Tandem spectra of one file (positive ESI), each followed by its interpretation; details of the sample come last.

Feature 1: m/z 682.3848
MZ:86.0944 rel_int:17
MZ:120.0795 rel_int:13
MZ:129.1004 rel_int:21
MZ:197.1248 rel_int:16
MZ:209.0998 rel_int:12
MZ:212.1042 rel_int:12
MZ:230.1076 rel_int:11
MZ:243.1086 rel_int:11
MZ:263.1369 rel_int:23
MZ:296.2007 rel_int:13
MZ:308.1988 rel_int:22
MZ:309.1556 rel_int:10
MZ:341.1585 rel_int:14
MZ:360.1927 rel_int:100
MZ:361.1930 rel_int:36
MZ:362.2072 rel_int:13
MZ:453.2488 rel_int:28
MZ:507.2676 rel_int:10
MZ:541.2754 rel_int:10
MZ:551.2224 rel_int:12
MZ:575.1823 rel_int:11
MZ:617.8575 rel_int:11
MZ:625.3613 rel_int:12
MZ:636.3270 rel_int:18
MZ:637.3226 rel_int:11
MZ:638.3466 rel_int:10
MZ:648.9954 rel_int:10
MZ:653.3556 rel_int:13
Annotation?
Best formula C40H46F3N7 as [M+H]+; not identified further. RT 3.4 min.
Peak assignments: m/z 653.3556 C39H44F3N6+ (loss of CH3N); m/z 638.3466 C39H43F3N5+ (loss of CH4N2); m/z 637.3226 C38H40F3N6+ (loss of C2H7N); m/z 636.3270 C39H41F3N5+ (loss of CH6N2); m/z 507.2676 C31H32FN6+; m/z 453.2488 C28H32F3N2+; m/z 341.1585 C19H19F2N4+; m/z 309.1556 C17H20F3N2+; m/z 308.1988 C14H23FN7+; m/z 296.2007 C13H23FN7+; m/z 263.1369 C15H17F2N2+; m/z 230.1076 C13H13FN3+; m/z 212.1042 C7H11FN7+; m/z 209.0998 C7H12F3N4+; m/z 197.1248 C8H16F3N2+

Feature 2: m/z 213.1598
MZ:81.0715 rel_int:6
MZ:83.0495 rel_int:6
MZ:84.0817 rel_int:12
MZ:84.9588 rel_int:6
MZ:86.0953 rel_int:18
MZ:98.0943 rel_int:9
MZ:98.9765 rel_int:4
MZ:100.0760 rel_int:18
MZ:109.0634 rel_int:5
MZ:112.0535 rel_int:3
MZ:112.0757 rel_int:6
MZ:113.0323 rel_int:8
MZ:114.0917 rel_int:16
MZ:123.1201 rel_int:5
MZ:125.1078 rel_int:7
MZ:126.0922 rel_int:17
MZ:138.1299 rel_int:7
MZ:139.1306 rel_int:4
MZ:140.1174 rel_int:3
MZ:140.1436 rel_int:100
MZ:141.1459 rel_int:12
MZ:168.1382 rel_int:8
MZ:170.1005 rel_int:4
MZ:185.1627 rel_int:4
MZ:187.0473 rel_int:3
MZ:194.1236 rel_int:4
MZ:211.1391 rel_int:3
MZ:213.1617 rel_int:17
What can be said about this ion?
The ion is C11H21N2O2+. RT 2.9 min.
Ranked candidates for C11H20N2O2 [M+H]+: 3-[(2S)-butan-2-yl]-6-propan-2-ylpiperazine-2,5-dione, CCC(C)C1NC(=O)C(C(C)C)NC1=O (0.15); none of these (0.85)
Peak assignments: m/z 213.1617 precursor; m/z 168.1382 C10H18NO+ (loss of CH3NO); m/z 140.1436 C9H18N+ (loss of C2H3NO2); m/z 126.0922 C7H12NO+ (loss of C4H9NO); m/z 125.1078 C7H13N2+ (loss of C4H8O2); m/z 114.0917 C6H12NO+ (loss of C5H9NO); m/z 112.0757 C6H10NO+; m/z 100.0760 C5H10NO+; m/z 84.0817 C5H10N+; m/z 83.0495 C5H7O+

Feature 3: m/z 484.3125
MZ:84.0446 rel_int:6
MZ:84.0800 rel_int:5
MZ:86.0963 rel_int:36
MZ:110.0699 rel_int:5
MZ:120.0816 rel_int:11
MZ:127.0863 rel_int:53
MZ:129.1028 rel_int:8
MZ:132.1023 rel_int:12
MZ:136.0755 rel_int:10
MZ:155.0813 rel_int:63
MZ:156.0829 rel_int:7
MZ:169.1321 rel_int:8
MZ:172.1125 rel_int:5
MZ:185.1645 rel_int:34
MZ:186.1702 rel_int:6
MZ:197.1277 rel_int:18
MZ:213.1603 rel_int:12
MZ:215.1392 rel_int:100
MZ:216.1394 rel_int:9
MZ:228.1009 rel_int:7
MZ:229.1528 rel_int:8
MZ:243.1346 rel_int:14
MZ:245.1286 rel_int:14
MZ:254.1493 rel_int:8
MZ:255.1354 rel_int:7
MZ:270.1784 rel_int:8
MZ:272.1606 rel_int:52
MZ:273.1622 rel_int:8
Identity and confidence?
Likely formula C23H41N5O6 ([M+H]+, ion C23H42N5O6+). Likely class: Polypeptides. RT 2.5 min.
Ranked candidates for C23H41N5O6 [M+H]+: CC(C)CC(NC(=O)C(N)C(C)C)C(=O)NCC(=O)N1CCCC1C(=O)NC(C(=O)O)C(C)C (0.19); CCC(C)C(NC(=O)C(N)C(C)C)C(=O)NCC(=O)N1CCCC1C(=O)NC(C(=O)O)C(C)C (in silico) (0.04); CCC(C)C(N)C(=O)NC(C(=O)NCC(=O)N1CCCC1C(=O)NC(C(=O)O)C(C)C)C(C)C (in silico) (0.03); none of these (0.74)
Peak assignments: m/z 272.1606 C12H22N3O4+; m/z 270.1784 C8H24N5O5+; m/z 255.1354 C12H19N2O4+; m/z 254.1493 C12H20N3O3+; m/z 245.1286 C14H17N2O2+; m/z 243.1346 C11H19N2O4+; m/z 228.1009 C14H14NO2+; m/z 216.1394 C14H18NO+; m/z 215.1392 C10H19N2O3+; m/z 213.1603 C11H21N2O2+; m/z 197.1277 C10H17N2O2+; m/z 185.1645 C10H21N2O+; m/z 172.1125 C12H14N+; m/z 155.0813 C7H11N2O2+; m/z 136.0755 C8H10NO+; m/z 132.1023 C6H14NO2+; m/z 129.1028 C6H13N2O+; m/z 127.0863 C6H11N2O+; m/z 120.0816 C8H10N+; m/z 86.0963 C5H12N+; m/z 84.0800 C5H10N+; m/z 84.0446 C4H6NO+

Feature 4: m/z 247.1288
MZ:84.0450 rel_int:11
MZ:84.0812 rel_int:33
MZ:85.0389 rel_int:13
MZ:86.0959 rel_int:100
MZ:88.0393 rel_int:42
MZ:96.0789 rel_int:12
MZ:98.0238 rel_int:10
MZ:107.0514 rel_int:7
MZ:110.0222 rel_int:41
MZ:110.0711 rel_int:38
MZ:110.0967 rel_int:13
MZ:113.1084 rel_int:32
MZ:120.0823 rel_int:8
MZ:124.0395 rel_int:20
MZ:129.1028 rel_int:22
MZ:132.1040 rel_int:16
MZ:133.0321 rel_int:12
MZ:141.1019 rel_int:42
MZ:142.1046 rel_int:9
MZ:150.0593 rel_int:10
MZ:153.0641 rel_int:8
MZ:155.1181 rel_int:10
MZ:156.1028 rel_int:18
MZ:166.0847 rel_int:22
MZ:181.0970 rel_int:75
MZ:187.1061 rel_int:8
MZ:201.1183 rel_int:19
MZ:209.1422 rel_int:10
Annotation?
The ion is C10H19N2O5+. Likely class: Carboxylic acids and derivatives. May be an in-source fragment. RT 1.3 min.
Peak assignments: m/z 181.0970 C9H13N2O2+ (loss of CH6O3); m/z 156.1028 C8H14NO2+ (loss of C2H5NO3); m/z 155.1181 C8H15N2O+ (loss of C2H4O4); m/z 141.1019 C7H13N2O+; m/z 129.1028 C6H13N2O+; m/z 124.0395 C6H6NO2+; m/z 110.0967 C7H12N+; m/z 98.0238 C4H4NO2+; m/z 88.0393 C3H6NO2+; m/z 86.0959 C5H12N+; m/z 85.0389 C3H5N2O+; m/z 84.0812 C5H10N+; m/z 84.0450 C4H6NO+

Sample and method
Species: Parabacteroides johnsonii
Instrument: maXis
Method: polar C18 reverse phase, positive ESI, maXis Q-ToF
Strain: Parabacteroides johnsonii CL02T12C29
Time: 72 h anaerobic incubation
Medium: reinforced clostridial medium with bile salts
Extract: methanol
Material: bacterial culture
Data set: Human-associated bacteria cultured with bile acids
